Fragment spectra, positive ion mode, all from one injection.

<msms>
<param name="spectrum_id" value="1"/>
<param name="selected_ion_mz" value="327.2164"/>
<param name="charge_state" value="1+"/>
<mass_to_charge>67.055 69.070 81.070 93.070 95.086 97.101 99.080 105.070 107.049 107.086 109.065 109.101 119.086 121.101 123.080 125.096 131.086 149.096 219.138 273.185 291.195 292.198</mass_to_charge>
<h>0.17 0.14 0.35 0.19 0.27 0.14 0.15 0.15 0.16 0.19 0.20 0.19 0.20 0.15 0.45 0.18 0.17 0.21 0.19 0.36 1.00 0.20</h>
<assignment>"C5H7+" "C5H9+" "C6H9+" "C7H9+" "C7H11+" "C7H13+" "C6H11O+" "C8H9+" "C7H7O+" "C8H11+" "C7H9O+" "C8H13+" "C9H11+" "" "C8H11O+" "C8H13O+" "C10H11+" "C10H13O+" "" "C18H25O2+ (3 H2O lost)" "C18H27O3+ (2 H2O lost)" ""</assignment>
</msms>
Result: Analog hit: FA 18:2;O3 | [M+H-H2O]+ | delta +15.9949 | +O. 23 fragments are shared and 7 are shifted. Ion formula C18H31O5+. Treat the relationship as a lead only. Elutes at 186 s.

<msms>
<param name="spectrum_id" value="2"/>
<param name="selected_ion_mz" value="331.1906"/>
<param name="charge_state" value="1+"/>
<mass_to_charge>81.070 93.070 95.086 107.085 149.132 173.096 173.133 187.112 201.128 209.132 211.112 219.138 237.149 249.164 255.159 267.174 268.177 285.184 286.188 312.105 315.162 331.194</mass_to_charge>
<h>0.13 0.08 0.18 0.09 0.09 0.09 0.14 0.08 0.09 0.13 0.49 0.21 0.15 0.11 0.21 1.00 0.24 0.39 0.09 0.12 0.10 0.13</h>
<assignment>"C6H9+" "C7H9+" "C7H11+" "C8H11+" "C11H17+" "C12H13O+" "C13H17+" "C13H15O+" "C14H17O+" "C16H17+" "C15H15O+" "C14H19O2+" "C14H21O3+ (C6H6O lost)" "C19H21+ (CH6O4 lost)" "C14H23O4+ (C6H4 lost)" "C19H23O+ (CH2O2 + H2O lost)" "" "C19H25O2+ (CH2O2 lost)" "" "" "" "precursor"</assignment>
</msms>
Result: Composition C20H27O4+; not identified further. Elutes at 194 s.

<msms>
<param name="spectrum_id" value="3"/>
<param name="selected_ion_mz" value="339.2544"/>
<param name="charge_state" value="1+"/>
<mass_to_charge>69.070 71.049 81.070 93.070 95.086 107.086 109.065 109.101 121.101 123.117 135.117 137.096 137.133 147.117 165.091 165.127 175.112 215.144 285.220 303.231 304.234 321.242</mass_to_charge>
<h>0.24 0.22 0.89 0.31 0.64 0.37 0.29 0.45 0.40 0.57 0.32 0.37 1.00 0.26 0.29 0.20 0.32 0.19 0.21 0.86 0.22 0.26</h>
<assignment>"C5H9+" "C4H7O+" "C6H9+" "C7H9+" "C7H11+" "C8H11+" "" "C8H13+" "" "C9H15+" "C10H15+" "C9H13O+" "C10H17+" "" "C10H13O2+" "" "" "" "" "C20H31O2+ (2 H2O lost)" "" "C20H33O3+ (H2O lost)"</assignment>
</msms>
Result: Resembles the [M+H]+ spectrum of Androstane-3,17-diol (CC12CCC3C(CCC4CC(O)CCC43C)C1CCC2O, m/z 293.2475); the precursor differs by +CH2O2. (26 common, 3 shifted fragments) That gives C20H34O4 ([M+H]+). The link is tentative. Elutes at 195 s.

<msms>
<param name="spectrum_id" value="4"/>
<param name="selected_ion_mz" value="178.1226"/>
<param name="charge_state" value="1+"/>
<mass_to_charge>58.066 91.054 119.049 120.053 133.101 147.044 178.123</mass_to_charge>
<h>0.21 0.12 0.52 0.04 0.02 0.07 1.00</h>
<assignment>"C3H8N+" "C7H7+ (C4H9NO lost)" "C8H7O+ (C3H9N lost)" "" "" "" "precursor"</assignment>
</msms>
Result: Composition C11H16NO+; not identified further. Class: Benzene and substituted derivatives. Elutes at 200 s.
Ranked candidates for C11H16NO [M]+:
  (3-formylphenyl)methyl-trimethylazanium, C[N+](C)(C)Cc1cccc(C=O)c1: 0.34
  (2-formylphenyl)methyl-trimethylazanium, C[N+](C)(C)Cc1ccccc1C=O: 0.27
  trimethyl(phenacyl)azanium, C[N+](C)(C)CC(=O)c1ccccc1: 0.16
  (4-formylphenyl)methyl-trimethylazanium, C[N+](C)(C)Cc1ccc(C=O)cc1: 0.04
  something else: 0.19

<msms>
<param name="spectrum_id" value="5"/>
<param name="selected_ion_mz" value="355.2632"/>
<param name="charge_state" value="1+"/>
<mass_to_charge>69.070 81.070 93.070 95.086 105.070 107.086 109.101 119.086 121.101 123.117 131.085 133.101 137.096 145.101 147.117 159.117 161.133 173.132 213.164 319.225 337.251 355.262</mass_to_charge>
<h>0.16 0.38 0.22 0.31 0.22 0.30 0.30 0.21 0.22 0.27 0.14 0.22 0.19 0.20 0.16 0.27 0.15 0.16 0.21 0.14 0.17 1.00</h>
<assignment>"C5H9+" "C6H9+" "C7H9+" "C7H11+" "C8H9+" "C8H11+" "C8H13+" "C9H11+" "" "C9H15+" "C10H11+" "" "C9H13O+" "" "" "C12H15+" "C12H17+" "C13H17+" "C16H21+" "" "C24H33O+ (H2O lost)" "precursor"</assignment>
</msms>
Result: Tentative composition C24H35O2+. Elutes at 203 s.

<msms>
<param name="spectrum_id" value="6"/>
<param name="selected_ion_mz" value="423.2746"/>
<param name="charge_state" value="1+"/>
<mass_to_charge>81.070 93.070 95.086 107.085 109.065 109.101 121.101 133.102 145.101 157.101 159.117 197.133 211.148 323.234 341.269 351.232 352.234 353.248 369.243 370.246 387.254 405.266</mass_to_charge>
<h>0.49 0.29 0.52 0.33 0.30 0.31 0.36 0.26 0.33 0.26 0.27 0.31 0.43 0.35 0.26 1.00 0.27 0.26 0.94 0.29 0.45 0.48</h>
<assignment>"C6H9+" "C7H9+" "C7H11+" "C8H11+" "C7H9O+" "C8H13+" "" "" "" "C12H13+" "C12H15+" "C15H17+" "C16H19+" "" "C20H37O4+ (C4H2O2 lost)" "C24H31O2+ (H8O4 lost)" "" "" "C24H33O3+ (3 H2O lost)" "" "C24H35O4+ (2 H2O lost)" "C24H37O5+ (H2O lost)"</assignment>
</msms>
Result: Composition C24H39O6+; not identified further. Class: Steroids and steroid derivatives. Elutes at 204 s.

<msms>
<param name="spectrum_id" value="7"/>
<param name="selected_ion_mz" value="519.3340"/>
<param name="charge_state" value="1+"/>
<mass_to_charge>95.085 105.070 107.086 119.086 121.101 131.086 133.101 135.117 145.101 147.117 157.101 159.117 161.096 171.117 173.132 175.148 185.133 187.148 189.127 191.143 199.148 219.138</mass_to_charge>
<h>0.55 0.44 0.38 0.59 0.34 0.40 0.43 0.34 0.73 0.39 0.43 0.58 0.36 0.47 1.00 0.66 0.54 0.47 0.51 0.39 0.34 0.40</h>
<assignment>"C7H11+" "C8H9+" "C8H11+" "C9H11+" "" "C10H11+" "" "C10H15+" "" "" "C12H13+" "C12H15+" "C11H13O+" "C13H15+" "C13H17+" "C13H19+" "C14H17+" "C14H19+" "C13H17O+" "C13H19O+" "C15H19+" "C14H19O2+"</assignment>
</msms>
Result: Ion C30H47O7+, likely [M+H]+ of C30H46O7; structure open. Elutes at 207 s.

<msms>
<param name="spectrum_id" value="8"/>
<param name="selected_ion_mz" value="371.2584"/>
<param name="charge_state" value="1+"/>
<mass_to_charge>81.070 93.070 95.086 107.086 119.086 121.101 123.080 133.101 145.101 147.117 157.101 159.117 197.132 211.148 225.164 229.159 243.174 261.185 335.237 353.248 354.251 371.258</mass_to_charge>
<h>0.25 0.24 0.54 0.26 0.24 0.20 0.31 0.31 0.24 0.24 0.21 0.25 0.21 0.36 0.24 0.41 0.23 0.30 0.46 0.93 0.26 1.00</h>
<assignment>"C6H9+" "C7H9+" "C7H11+" "C8H11+" "C9H11+" "" "C8H11O+" "" "" "" "C12H13+" "C12H15+" "C15H17+" "C16H19+" "C17H21+" "C16H21O+" "C17H23O+" "C17H25O2+" "C24H31O+ (2 H2O lost)" "C24H33O2+ (H2O lost)" "" "precursor"</assignment>
</msms>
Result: Composition C24H35O3+; not identified further. Class: Steroids and steroid derivatives. Elutes at 211 s.

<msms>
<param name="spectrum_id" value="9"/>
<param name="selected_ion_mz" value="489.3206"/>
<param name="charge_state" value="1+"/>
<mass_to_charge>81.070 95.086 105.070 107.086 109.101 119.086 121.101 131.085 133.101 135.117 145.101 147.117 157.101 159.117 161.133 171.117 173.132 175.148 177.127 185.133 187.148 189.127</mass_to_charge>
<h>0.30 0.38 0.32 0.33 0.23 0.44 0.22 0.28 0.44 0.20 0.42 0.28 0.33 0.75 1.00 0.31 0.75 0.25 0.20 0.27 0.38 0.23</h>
<assignment>"C6H9+" "C7H11+" "C8H9+" "C8H11+" "C8H13+" "C9H11+" "" "C10H11+" "" "C10H15+" "" "" "C12H13+" "C12H15+" "C12H17+" "C13H15+" "C13H17+" "C13H19+" "" "C14H17+" "C14H19+" ""</assignment>
</msms>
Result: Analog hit: ilexgeninA | CC1CCC2(C(=O)O)CCC3(C)C(=CCC4C5(C)CCC(O)C(C)(C(=O)O)C5CCC43C)C2C1(C)O | [M+H]+ | delta -14.0157 | -CH2. 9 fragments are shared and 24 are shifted. Ion C29H45O6+, neutral C29H44O6. The scaffold is a hypothesis. Elutes at 212 s.

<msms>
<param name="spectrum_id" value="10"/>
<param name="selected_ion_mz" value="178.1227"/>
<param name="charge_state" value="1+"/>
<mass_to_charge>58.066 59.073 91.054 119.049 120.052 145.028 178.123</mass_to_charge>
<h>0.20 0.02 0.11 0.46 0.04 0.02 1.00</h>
<assignment>"C3H8N+" "" "C7H7+ (C4H9NO lost)" "C8H7O+ (C3H9N lost)" "" "" "precursor"</assignment>
</msms>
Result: Composition C11H16NO+; not identified further. Class: Benzene and substituted derivatives. Elutes at 212 s.
Ranked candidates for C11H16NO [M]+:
  (3-formylphenyl)methyl-trimethylazanium, C[N+](C)(C)Cc1cccc(C=O)c1: 0.34
  (2-formylphenyl)methyl-trimethylazanium, C[N+](C)(C)Cc1ccccc1C=O: 0.27
  trimethyl(phenacyl)azanium, C[N+](C)(C)CC(=O)c1ccccc1: 0.16
  (4-formylphenyl)methyl-trimethylazanium, C[N+](C)(C)Cc1ccc(C=O)cc1: 0.04
  something else: 0.19

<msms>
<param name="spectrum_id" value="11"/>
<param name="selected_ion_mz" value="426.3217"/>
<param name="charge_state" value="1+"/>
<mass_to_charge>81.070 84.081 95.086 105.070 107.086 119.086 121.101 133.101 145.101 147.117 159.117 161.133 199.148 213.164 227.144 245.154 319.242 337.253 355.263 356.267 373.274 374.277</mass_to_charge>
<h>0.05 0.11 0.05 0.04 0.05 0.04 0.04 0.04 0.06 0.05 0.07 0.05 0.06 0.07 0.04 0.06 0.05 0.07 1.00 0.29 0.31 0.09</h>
<assignment>"C6H9+" "" "C7H11+" "" "C8H11+" "" "" "" "" "" "C12H15+" "C12H17+" "C15H19+" "C16H21+" "C16H19O+" "" "" "C24H33O+ (H11NO4 lost)" "C24H35O2+ (H9NO3 lost)" "" "C24H37O3+ (2 H2O + NH3 lost)" ""</assignment>
</msms>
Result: Composition C24H44NO5+; not identified further. Class: Steroids and steroid derivatives. Elutes at 221 s.

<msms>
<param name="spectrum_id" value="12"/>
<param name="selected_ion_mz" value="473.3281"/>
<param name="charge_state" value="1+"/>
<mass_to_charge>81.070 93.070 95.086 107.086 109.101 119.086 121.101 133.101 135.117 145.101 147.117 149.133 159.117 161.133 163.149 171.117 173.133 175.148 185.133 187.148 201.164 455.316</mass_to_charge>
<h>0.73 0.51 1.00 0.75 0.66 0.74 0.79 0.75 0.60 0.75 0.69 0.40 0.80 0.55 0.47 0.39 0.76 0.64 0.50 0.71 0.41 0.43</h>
<assignment>"C6H9+" "C7H9+" "C7H11+" "C8H11+" "C8H13+" "C9H11+" "" "" "C10H15+" "" "" "C11H17+" "C12H15+" "C12H17+" "C12H19+" "C13H15+" "C13H17+" "C13H19+" "" "C14H19+" "C15H21+" "C29H43O4+ (H2O lost)"</assignment>
</msms>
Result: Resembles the [M+H-H2O]+ spectrum of Asiatic Acid (CC1CCC2(C(=O)O)CCC3(C)C(=CCC4C5(C)CC(O)C(O)C(C)(CO)C5CCC43C)C2C1C, m/z 471.3469); the precursor differs by +O -CH2. 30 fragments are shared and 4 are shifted. Ion formula C29H45O5+. The link is tentative. Elutes at 223 s.

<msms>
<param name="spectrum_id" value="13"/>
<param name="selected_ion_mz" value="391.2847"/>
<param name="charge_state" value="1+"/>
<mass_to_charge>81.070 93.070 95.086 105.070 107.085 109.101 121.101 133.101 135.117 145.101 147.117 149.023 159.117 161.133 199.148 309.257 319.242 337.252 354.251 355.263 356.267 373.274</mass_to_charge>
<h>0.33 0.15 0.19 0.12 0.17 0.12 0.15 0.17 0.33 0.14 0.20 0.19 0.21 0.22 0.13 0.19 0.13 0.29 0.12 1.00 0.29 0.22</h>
<assignment>"C6H9+" "C7H9+" "C7H11+" "C8H9+" "C8H11+" "C8H13+" "" "" "C10H15+" "" "" "C8H5O3+" "C12H15+" "C12H17+" "C15H19+" "C23H33+ (CH6O4 lost)" "C24H31+ (H8O4 lost)" "C24H33O+ (3 H2O lost)" "" "C24H35O2+ (2 H2O lost)" "" "C24H37O3+ (H2O lost)"</assignment>
</msms>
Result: Composition C24H39O4+; not identified further. Class: Steroids and steroid derivatives. Elutes at 226 s.

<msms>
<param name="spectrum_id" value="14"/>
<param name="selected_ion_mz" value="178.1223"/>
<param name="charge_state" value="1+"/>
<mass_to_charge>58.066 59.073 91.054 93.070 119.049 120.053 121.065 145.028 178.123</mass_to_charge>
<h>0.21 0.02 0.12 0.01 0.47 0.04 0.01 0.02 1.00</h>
<assignment>"C3H8N+" "" "C7H7+ (C4H9NO lost)" "" "C8H7O+ (C3H9N lost)" "" "" "" "precursor"</assignment>
</msms>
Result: Composition C11H16NO+; not identified further. Elutes at 228 s.
Ranked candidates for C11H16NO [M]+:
  (3-formylphenyl)methyl-trimethylazanium, C[N+](C)(C)Cc1cccc(C=O)c1: 0.34
  (2-formylphenyl)methyl-trimethylazanium, C[N+](C)(C)Cc1ccccc1C=O: 0.27
  trimethyl(phenacyl)azanium, C[N+](C)(C)CC(=O)c1ccccc1: 0.16
  (4-formylphenyl)methyl-trimethylazanium, C[N+](C)(C)Cc1ccc(C=O)cc1: 0.04
  something else: 0.19

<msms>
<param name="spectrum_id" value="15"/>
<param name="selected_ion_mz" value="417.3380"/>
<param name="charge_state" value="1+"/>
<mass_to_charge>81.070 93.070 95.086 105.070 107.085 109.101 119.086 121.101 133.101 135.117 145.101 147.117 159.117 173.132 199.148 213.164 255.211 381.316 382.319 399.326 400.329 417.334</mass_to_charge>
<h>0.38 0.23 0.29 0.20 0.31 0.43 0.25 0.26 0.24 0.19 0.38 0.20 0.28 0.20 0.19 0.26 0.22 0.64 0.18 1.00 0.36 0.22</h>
<assignment>"C6H9+" "C7H9+" "C7H11+" "C8H9+" "C8H11+" "C8H13+" "C9H11+" "" "" "C10H15+" "" "" "C12H15+" "C13H17+" "C15H19+" "C16H21+" "C19H27+" "C27H41O+ (2 H2O lost)" "" "C27H43O2+ (H2O lost)" "" "precursor"</assignment>
</msms>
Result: Composition C27H45O3+; not identified further. Class: Steroids and steroid derivatives. Elutes at 228 s.

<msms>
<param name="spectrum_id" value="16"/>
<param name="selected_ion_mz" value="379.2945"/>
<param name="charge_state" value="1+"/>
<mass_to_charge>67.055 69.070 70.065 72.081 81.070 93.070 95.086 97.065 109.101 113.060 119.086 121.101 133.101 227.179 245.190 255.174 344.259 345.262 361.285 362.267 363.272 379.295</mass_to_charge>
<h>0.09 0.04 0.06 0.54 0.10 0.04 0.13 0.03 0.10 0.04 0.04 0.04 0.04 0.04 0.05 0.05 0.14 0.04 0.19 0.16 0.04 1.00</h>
<assignment>"C5H7+" "C5H9+" "C4H8N+" "C4H10N+" "C6H9+" "C7H9+" "C7H11+" "C6H9O+" "C8H13+" "C6H9O2+" "C9H11+" "" "" "" "C17H25O+" "" "C22H34NO2+ (H2O + NH3 lost)" "" "C22H37N2O2+ (H2O lost)" "C22H36NO3+ (NH3 lost)" "" "precursor"</assignment>
</msms>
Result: Ion C22H39N2O3+, likely [M+H]+ of C22H38N2O3; structure open. Elutes at 232 s.

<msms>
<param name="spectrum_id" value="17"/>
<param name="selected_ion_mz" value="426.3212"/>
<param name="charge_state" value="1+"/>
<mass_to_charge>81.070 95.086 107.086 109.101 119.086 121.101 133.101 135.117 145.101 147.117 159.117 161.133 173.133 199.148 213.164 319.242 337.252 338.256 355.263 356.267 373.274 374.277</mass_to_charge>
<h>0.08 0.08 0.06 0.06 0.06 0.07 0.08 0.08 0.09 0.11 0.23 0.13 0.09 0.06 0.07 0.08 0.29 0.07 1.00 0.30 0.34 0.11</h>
<assignment>"C6H9+" "C7H11+" "C8H11+" "C8H13+" "C9H11+" "" "" "C10H15+" "" "" "C12H15+" "C12H17+" "C13H17+" "C15H19+" "C16H21+" "" "C24H33O+ (H11NO4 lost)" "" "C24H35O2+ (H9NO3 lost)" "" "C24H37O3+ (2 H2O + NH3 lost)" ""</assignment>
</msms>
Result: Tentative: cholic acid (C24H40O5, [M+NH4]+), CC(CCC(=O)O)C1CCC2C3C(O)CC4CC(O)CCC4(C)C3CC(O)C12C, or a close isomer. Compound class: Lipids and lipid-like molecules > Steroids and steroid derivatives. Elutes at 232 s.

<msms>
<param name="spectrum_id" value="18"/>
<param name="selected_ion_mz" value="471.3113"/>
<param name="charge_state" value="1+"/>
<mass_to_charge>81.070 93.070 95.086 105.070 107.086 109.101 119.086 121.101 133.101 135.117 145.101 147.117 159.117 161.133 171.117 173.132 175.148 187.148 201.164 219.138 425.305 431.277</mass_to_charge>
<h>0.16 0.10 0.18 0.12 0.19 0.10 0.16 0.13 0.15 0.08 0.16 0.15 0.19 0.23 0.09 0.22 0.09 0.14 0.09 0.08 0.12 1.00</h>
<assignment>"C6H9+" "C7H9+" "C7H11+" "C8H9+" "C8H11+" "C8H13+" "C9H11+" "" "" "C10H15+" "" "" "C12H15+" "C12H17+" "C13H15+" "C13H17+" "C13H19+" "C14H19+" "C15H21+" "C14H19O2+" "C28H41O3+ (CH2O2 lost)" "C26H39O5+ (C3H4 lost)"</assignment>
</msms>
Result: Tentative composition C29H43O5+. Elutes at 233 s.

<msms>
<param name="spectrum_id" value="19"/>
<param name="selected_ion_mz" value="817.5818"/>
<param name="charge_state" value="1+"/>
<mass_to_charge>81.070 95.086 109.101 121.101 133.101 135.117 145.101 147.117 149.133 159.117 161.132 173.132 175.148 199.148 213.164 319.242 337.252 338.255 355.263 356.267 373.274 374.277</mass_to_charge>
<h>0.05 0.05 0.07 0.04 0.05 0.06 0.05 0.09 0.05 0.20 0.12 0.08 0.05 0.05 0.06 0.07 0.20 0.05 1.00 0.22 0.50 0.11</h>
<assignment>"C6H9+" "C7H11+" "C8H13+" "" "" "C10H15+" "" "" "C11H17+" "C12H15+" "C12H17+" "C13H17+" "C13H19+" "C15H19+" "C16H21+" "C24H31+" "C24H33O+" "" "C24H35O2+" "" "C24H37O3+" ""</assignment>
</msms>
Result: Composition C48H81O10+; not identified further. Class: Steroids and steroid derivatives. Elutes at 236 s.
Ranked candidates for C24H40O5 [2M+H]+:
  Muricholic acid, CC(CCC(=O)O)C1CCC2C3C(O)C(O)C4CC(O)CCC4(C)C3CCC12C: 0.30
  something else: 0.70

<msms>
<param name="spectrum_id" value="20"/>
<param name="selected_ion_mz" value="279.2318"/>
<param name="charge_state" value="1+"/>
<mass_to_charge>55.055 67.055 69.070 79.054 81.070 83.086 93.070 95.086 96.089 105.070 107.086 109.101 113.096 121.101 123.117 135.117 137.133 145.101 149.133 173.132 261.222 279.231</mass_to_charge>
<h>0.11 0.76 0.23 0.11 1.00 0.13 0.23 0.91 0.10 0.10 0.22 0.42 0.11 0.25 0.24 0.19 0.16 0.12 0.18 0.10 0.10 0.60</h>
<assignment>"C4H7+" "C5H7+" "C5H9+" "C6H7+" "C6H9+" "C6H11+" "C7H9+" "C7H11+" "" "C8H9+" "C8H11+" "C8H13+" "C7H13O+" "" "C9H15+" "C10H15+" "C10H17+" "" "C11H17+" "" "C18H29O+ (H2O lost)" "precursor"</assignment>
</msms>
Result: Composition C18H31O2+; not identified further. Class: Fatty Acyls. Elutes at 239 s.

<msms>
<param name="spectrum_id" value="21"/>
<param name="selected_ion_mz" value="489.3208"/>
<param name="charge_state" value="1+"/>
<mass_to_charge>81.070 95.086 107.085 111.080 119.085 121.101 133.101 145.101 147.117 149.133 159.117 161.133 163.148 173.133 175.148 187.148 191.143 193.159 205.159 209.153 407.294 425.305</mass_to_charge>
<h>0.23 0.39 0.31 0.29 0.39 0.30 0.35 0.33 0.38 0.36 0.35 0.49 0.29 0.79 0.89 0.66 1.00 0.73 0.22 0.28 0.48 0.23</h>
<assignment>"C6H9+" "C7H11+" "C8H11+" "C7H11O+" "C9H11+" "" "" "" "" "C11H17+" "C12H15+" "C12H17+" "C12H19+" "C13H17+" "C13H19+" "C14H19+" "C13H19O+" "C13H21O+" "C14H21O+" "C13H21O2+" "C28H39O2+ (CH6O4 lost)" "C28H41O3+ (CH2O2 + H2O lost)"</assignment>
</msms>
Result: Composition C29H45O6+; not identified further. Elutes at 241 s.

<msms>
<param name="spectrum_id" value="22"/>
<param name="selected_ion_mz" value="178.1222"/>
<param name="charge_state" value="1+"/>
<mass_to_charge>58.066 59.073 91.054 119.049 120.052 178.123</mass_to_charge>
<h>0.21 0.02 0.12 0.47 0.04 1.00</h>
<assignment>"C3H8N+" "" "C7H7+ (C4H9NO lost)" "C8H7O+ (C3H9N lost)" "" "precursor"</assignment>
</msms>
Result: Composition C11H16NO+; not identified further. Class: Benzene and substituted derivatives. Elutes at 241 s.
Ranked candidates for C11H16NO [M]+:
  (3-formylphenyl)methyl-trimethylazanium, C[N+](C)(C)Cc1cccc(C=O)c1: 0.34
  (2-formylphenyl)methyl-trimethylazanium, C[N+](C)(C)Cc1ccccc1C=O: 0.27
  trimethyl(phenacyl)azanium, C[N+](C)(C)CC(=O)c1ccccc1: 0.16
  (4-formylphenyl)methyl-trimethylazanium, C[N+](C)(C)Cc1ccc(C=O)cc1: 0.04
  something else: 0.19

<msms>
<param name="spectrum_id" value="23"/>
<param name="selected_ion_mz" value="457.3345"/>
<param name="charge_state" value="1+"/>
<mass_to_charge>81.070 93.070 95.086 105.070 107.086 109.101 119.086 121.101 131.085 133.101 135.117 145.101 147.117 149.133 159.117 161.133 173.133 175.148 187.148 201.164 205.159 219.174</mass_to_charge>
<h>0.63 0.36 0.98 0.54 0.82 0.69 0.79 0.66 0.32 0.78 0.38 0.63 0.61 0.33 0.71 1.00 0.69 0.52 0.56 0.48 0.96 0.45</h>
<assignment>"C6H9+" "C7H9+" "C7H11+" "C8H9+" "C8H11+" "C8H13+" "C9H11+" "" "C10H11+" "" "C10H15+" "" "" "C11H17+" "C12H15+" "C12H17+" "C13H17+" "C13H19+" "C14H19+" "C15H21+" "C14H21O+" "C15H23O+"</assignment>
</msms>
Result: Composition C29H45O4+; not identified further. Elutes at 243 s.

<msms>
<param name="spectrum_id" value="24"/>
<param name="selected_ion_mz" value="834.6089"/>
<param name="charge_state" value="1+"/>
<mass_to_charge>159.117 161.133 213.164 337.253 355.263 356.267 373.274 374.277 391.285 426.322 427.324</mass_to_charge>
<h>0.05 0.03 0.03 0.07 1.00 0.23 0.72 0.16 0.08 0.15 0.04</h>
<assignment>"C12H15+" "" "" "C24H33O+" "C24H35O2+" "" "C24H37O3+" "" "C24H39O4+" "C24H44NO5+" ""</assignment>
</msms>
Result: Tentative composition C48H84NO10+. Elutes at 245 s.

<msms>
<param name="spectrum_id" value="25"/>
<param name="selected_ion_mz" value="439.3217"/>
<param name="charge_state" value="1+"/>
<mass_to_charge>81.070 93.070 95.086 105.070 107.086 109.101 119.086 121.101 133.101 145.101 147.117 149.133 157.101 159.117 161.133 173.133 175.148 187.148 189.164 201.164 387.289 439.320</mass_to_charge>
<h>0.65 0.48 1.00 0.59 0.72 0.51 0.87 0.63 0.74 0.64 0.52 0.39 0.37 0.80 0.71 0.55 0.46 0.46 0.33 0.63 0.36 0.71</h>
<assignment>"C6H9+" "C7H9+" "C7H11+" "C8H9+" "C8H11+" "C8H13+" "C9H11+" "" "" "" "" "C11H17+" "C12H13+" "C12H15+" "C12H17+" "C13H17+" "C13H19+" "C14H19+" "C14H21+" "C15H21+" "" "precursor"</assignment>
</msms>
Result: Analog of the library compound (CC(=CCCC(C)C1CCC2(C)C3=CCC4C(C)(C)C(=O)CCC4(C)C3CCC12C)C(=O)O); mass difference -16.0313, -CH4. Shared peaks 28, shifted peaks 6. Likely C29H42O3, observed as [M+H]+. The scaffold is a hypothesis. Elutes at 245 s.

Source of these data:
Organism or sample type: Mus musculus
Instrument: Q Exactive
Study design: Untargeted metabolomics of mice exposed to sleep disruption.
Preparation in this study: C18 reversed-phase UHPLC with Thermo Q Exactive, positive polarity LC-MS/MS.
Strain: C57BL/6N
Treatment: sleep disruption (group not specified)
Method: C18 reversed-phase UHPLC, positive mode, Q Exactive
Title: ONR MouseStudy
Tags: Sleep disruption
